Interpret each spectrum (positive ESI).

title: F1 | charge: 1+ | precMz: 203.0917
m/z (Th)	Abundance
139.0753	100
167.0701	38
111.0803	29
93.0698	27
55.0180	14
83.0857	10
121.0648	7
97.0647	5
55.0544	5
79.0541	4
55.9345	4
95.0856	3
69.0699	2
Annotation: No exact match. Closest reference: Azelaic acid, O=C(O)CCCCCCCC(=O)O ([M+H]+ 189.1121), shifted by +13.9793 (+O -H2). So [M+H]+ of C9H14O5. The link is tentative. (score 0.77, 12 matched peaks). Retention 3.6 min.

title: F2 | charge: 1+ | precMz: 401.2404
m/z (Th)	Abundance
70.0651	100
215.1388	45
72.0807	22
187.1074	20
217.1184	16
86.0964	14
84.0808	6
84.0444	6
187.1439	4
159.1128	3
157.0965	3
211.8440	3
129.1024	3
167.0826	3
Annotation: C18H33N4O6+; most likely C18H32N4O6 as [M+H]+. No structure assigned. Estimated probability 0.98. Retention 3.5 min.
Chance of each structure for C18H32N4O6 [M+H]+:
  CC(C)C(N)C(=O)NC(CO)C(=O)N1CCCC1C(=O)NC(C(=O)O)C(C)C (in silico), p=7%
  CC(C)C(NC(=O)C1CCCN1C(=O)C(NC(=O)C(N)CO)C(C)C)C(=O)O (in silico), p=4%
  other, p=89%

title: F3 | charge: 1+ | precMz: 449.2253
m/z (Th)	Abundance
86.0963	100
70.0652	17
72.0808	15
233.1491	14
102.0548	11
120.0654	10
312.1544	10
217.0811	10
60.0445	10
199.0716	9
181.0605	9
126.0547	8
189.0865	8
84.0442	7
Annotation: C18H33N4O9+; most likely C18H32N4O9 as [M+H]+. No structure assigned. Class: Polypeptides. Estimated probability 0.97. Retention 3.5 min.
Chance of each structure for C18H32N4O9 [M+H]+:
  CCC(C)C(NC(=O)C(CO)NC(=O)C(N)CCC(=O)O)C(=O)NC(C(=O)O)C(C)O (in silico), p=9%
  CC(C)CC(NC(=O)C(CO)NC(=O)C(N)CCC(=O)O)C(=O)NC(C(=O)O)C(C)O (in silico), p=3%
  other, p=88%

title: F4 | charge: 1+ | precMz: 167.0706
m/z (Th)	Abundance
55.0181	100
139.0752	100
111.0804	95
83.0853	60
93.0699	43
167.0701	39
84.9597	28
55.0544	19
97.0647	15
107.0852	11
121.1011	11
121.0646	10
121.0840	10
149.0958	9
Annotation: The ion is C9H11O3+. Estimated probability 1.00. May be an in-source fragment of F1. Retention 3.6 min.

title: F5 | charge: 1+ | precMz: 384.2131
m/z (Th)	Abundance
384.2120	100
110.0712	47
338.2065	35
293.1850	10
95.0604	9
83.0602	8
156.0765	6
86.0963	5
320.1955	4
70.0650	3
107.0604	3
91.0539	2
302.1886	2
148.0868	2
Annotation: C18H30N3O6+; most likely C18H29N3O6 as [M+H]+. No structure assigned. Estimated probability 0.77. Retention 3.6 min.
Chance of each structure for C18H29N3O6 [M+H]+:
  O=C(O)CCCCCCCCCC(O)C(=O)NC(Cc1cnc[nH]1)C(=O)O (in silico), p=12%
  O=C(CCCCCCCC(=O)OCCCO)NC(Cc1c[nH]cn1)C(=O)O (in silico), p=3%
  other, p=85%

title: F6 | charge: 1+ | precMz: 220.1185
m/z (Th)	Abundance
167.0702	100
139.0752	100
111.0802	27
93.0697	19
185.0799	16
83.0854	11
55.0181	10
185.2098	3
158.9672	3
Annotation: C9H18NO5+; most likely C9H14O5 as [M+NH4]+. No structure assigned. Estimated probability 0.98. Retention 3.6 min.
Chance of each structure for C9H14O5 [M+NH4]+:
  5-oxononanedioic acid, O=C(O)CCCC(=O)CCCC(=O)O, p=6%
  4-oxononanedioic acid, O=C(O)CCCCC(=O)CCC(=O)O, p=5%
  other, p=89%

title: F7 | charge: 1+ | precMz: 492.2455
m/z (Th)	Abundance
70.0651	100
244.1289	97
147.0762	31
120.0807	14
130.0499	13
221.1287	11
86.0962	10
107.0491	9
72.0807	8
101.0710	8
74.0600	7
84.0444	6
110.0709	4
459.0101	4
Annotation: C23H34N5O7+; most likely C23H33N5O7 as [M+H]+. No structure assigned. Class: Polypeptides. Estimated probability 1.00. Retention 3.6 min.
Chance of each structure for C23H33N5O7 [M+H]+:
  CC(O)C(N)C(=O)NC(Cc1ccccc1)C(=O)N1CCCC1C(=O)NC(CCC(N)=O)C(=O)O (in silico), p=15%
  other, p=85%

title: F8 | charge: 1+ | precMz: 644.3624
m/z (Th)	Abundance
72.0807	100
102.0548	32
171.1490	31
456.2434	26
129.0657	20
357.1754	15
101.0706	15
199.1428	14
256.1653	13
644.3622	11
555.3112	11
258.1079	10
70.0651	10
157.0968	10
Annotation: C28H50N7O10+; most likely C28H49N7O10 as [M+H]+. No structure assigned. Class: Carboxylic acids and derivatives. Estimated probability 0.90. Retention 3.6 min.
Chance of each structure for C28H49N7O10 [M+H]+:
  CC(NC(=O)C(NC(=O)C(CCC(=O)O)NC(=O)C(C)NC(=O)CNC(=O)C(NC(=O)C(N)C(C)C)C(C)C)C(C)C)C(=O)O (in silico), p=10%
  other, p=90%

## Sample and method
Species: Mus musculus
Mass spectrometer: Q Exactive
Dataset: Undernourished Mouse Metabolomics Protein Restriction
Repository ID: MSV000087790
